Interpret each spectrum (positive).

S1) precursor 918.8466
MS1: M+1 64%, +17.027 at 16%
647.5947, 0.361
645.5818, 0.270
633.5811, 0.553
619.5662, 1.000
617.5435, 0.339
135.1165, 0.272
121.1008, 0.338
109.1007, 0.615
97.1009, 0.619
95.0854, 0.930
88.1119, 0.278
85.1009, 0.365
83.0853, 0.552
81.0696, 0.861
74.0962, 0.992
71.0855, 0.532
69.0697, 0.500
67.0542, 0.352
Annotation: Ion formula C58H112NO6+; adduct and structure open. Estimated probability 1.00. tR 1646 s. Energy setting: 30.
Fragment ions: 67.0542 = C5H7+ | 69.0697 = C5H9+ | 71.0855 = C5H11+ | 81.0696 = C6H9+ | 83.0853 = C6H11+ | 85.1009 = C6H13+ | 95.0854 = C7H11+ | 97.1009 = C7H13+ | 109.1007 = C8H13+ | 121.1008 = C9H13+ | 135.1165 = C10H15+ | 619.5662 = C40H75O4+ | 633.5811 = C41H77O4+ | 645.5818 = C42H77O4+ | 647.5947 = C42H79O4+

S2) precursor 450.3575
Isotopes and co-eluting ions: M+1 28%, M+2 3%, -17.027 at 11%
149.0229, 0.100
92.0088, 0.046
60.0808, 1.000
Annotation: Ion formula C27H48NO4+; adduct and structure open. Estimated probability 0.97. tR 1642 s. Energy setting: 30.
Fragment ions: 60.0808 = C3H10N+ | 149.0229 = C8H5O3+

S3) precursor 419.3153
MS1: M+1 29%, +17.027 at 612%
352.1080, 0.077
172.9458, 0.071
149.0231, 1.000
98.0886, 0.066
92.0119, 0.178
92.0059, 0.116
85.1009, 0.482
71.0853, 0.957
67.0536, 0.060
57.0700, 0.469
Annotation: Ion formula C26H43O4+; adduct and structure open. Estimated probability 1.00. tR 1646 s. Energy setting: 30.
Fragment ions: 57.0700 = C4H9+ | 67.0536 = C5H7+ | 71.0853 = C5H11+ | 85.1009 = C6H13+ | 149.0231 = C8H5O3+

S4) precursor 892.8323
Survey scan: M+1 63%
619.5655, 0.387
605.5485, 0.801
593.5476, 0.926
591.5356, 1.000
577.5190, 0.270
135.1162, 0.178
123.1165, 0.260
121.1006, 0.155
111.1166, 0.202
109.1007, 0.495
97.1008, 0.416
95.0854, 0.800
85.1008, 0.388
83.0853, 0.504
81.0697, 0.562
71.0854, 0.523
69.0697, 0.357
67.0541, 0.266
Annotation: triacylglycerol; TG 53:1; C56H106O6; [M+NH4]+. tR 1644 s. Energy setting: 30.
Fragment ions: 67.0541 = C5H7+ | 69.0697 = C5H9+ | 71.0854 = C5H11+ | 81.0697 = C6H9+ | 83.0853 = C6H11+ | 85.1008 = C6H13+ | 95.0854 = C7H11+ | 97.1008 = C7H13+ | 109.1007 = C8H13+ | 111.1166 = C8H15+ | 121.1006 = C9H13+ | 123.1165 = C9H15+ | 135.1162 = C10H15+ | 577.5190 = C37H69O4+ | 593.5476 = C38H73O4+ | 605.5485 = C39H73O4+ | 619.5655 = C40H75O4+

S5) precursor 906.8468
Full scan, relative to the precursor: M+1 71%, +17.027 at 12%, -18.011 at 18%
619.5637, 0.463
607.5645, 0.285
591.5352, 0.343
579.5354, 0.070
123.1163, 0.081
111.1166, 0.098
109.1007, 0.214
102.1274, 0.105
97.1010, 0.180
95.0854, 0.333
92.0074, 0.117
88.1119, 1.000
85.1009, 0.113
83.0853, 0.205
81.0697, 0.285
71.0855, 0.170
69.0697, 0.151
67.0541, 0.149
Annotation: Ion formula C57H112NO6+; adduct and structure open. Estimated probability 0.97. tR 1648 s. Energy setting: 30.
Fragment ions: 67.0541 = C5H7+ | 69.0697 = C5H9+ | 71.0855 = C5H11+ | 81.0697 = C6H9+ | 83.0853 = C6H11+ | 85.1009 = C6H13+ | 95.0854 = C7H11+ | 97.1010 = C7H13+ | 109.1007 = C8H13+ | 111.1166 = C8H15+ | 123.1163 = C9H15+ | 591.5352 = C38H71O4+ | 607.5645 = C39H75O4+ | 619.5637 = C40H75O4+

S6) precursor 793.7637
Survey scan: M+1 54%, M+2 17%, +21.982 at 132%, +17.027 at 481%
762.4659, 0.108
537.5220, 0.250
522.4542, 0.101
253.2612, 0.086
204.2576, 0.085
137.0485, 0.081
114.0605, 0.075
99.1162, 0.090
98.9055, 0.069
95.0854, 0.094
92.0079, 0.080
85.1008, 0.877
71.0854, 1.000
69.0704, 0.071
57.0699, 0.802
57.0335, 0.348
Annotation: Ion C51H101O5+, likely [M+H]+ of C51H100O5; structure open. Estimated probability 0.91. tR 1646 s. Energy setting: 30.
Fragment ions: 57.0335 = C3H5O+ | 57.0699 = C4H9+ | 69.0704 = C5H9+ | 71.0854 = C5H11+ | 85.1008 = C6H13+ | 95.0854 = C7H11+ | 99.1162 = C7H15+ | 537.5220 = C35H69O3+

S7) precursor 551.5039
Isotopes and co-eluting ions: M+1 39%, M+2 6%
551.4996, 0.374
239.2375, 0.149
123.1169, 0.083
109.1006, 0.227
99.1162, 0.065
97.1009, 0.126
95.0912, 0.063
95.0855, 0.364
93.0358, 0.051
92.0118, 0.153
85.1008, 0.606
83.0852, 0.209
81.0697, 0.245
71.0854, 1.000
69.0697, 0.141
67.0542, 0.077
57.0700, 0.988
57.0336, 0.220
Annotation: Ion formula C35H67O4+; adduct and structure open. Likely class: Glycerolipids. Estimated probability 1.00. tR 1642 s. Energy setting: 30.
Fragment ions: 57.0336 = C3H5O+ | 57.0700 = C4H9+ | 67.0542 = C5H7+ | 69.0697 = C5H9+ | 71.0854 = C5H11+ | 81.0697 = C6H9+ | 83.0852 = C6H11+ | 85.1008 = C6H13+ | 95.0855 = C7H11+ | 97.1009 = C7H13+ | 99.1162 = C7H15+ | 109.1006 = C8H13+ | 123.1169 = C9H15+ | 551.4996 = C35H67O4+ (precursor)

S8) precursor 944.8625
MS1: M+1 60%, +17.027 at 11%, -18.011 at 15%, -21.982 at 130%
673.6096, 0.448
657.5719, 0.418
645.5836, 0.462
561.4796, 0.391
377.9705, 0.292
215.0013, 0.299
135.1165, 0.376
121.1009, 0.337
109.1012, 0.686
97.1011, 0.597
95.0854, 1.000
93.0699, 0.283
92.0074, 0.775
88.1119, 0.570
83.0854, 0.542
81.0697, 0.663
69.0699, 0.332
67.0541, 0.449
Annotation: Ion formula C60H114NO6+; adduct and structure open. Estimated probability 0.99. tR 1642 s. Energy setting: 30.
Fragment ions: 67.0541 = C5H7+ | 69.0699 = C5H9+ | 81.0697 = C6H9+ | 83.0854 = C6H11+ | 93.0699 = C7H9+ | 95.0854 = C7H11+ | 97.1011 = C7H13+ | 109.1012 = C8H13+ | 121.1009 = C9H13+ | 135.1165 = C10H15+ | 673.6096 = C44H81O4+

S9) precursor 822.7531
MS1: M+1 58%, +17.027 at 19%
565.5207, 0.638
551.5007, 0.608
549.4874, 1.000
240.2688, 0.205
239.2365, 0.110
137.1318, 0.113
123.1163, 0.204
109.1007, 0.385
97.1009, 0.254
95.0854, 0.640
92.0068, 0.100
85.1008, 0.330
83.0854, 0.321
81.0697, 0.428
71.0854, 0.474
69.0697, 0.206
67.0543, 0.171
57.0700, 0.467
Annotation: Ion formula C51H100NO6+; adduct and structure open. Estimated probability 1.00. tR 1647 s. Energy setting: 30.
Fragment ions: 57.0700 = C4H9+ | 67.0543 = C5H7+ | 69.0697 = C5H9+ | 71.0854 = C5H11+ | 81.0697 = C6H9+ | 83.0854 = C6H11+ | 85.1008 = C6H13+ | 95.0854 = C7H11+ | 97.1009 = C7H13+ | 109.1007 = C8H13+ | 123.1163 = C9H15+ | 137.1318 = C10H17+ | 239.2365 = C16H31O+ | 240.2688 = C16H34N+ | 549.4874 = C35H65O4+ | 551.5007 = C35H67O4+

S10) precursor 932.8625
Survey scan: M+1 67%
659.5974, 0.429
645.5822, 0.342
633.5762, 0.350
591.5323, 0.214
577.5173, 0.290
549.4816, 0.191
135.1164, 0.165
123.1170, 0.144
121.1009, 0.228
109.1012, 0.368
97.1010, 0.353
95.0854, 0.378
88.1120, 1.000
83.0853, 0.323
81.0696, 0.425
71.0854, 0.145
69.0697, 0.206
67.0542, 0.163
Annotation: Ion formula C59H114NO6+; adduct and structure open. Estimated probability 1.00. tR 1648 s. Energy setting: 30.
Fragment ions: 67.0542 = C5H7+ | 69.0697 = C5H9+ | 71.0854 = C5H11+ | 81.0696 = C6H9+ | 83.0853 = C6H11+ | 95.0854 = C7H11+ | 97.1010 = C7H13+ | 109.1012 = C8H13+ | 121.1009 = C9H13+ | 123.1170 = C9H15+ | 135.1164 = C10H15+ | 577.5173 = C37H69O4+ | 591.5323 = C38H71O4+ | 645.5822 = C42H77O4+ | 659.5974 = C43H79O4+

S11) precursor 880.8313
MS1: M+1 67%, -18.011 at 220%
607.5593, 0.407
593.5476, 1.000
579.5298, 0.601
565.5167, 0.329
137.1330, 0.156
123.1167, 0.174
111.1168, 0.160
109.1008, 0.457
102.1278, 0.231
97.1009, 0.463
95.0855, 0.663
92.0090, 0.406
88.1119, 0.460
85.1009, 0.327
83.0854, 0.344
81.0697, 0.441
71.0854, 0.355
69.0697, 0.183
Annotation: Ion formula C55H110NO6+; adduct and structure open. Estimated probability 1.00. tR 1642 s. Energy setting: 30.
Fragment ions: 69.0697 = C5H9+ | 71.0854 = C5H11+ | 81.0697 = C6H9+ | 83.0854 = C6H11+ | 85.1009 = C6H13+ | 95.0855 = C7H11+ | 97.1009 = C7H13+ | 109.1008 = C8H13+ | 111.1168 = C8H15+ | 123.1167 = C9H15+ | 137.1330 = C10H17+ | 565.5167 = C36H69O4+ | 593.5476 = C38H73O4+

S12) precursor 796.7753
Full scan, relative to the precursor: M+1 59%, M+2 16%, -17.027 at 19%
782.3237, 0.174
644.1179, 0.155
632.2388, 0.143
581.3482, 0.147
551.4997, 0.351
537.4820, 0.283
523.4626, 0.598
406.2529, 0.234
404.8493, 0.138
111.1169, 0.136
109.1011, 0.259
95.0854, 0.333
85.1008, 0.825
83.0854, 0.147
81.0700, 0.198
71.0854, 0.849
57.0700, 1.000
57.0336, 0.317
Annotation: Ion C50H102NO5+, likely [M+NH4]+ of C50H98O5; structure open. Estimated probability 0.94. tR 1642 s. Energy setting: 30.
Fragment ions: 57.0336 = C3H5O+ | 57.0700 = C4H9+ | 71.0854 = C5H11+ | 81.0700 = C6H9+ | 83.0854 = C6H11+ | 85.1008 = C6H13+ | 95.0854 = C7H11+ | 109.1011 = C8H13+ | 111.1169 = C8H15+

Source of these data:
Source: Mus musculus
Instrument: Thermo Q Exactive Orbitrap
Strain: 3T3-L1
Material: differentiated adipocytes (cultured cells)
Dose: 100 uM
Treatment: branched-chain fatty acid mix (iso-FA 16:0, iso-FA 17:0, anteiso-FA 17:0)
Time: 96 h
Genotype: wild type
Data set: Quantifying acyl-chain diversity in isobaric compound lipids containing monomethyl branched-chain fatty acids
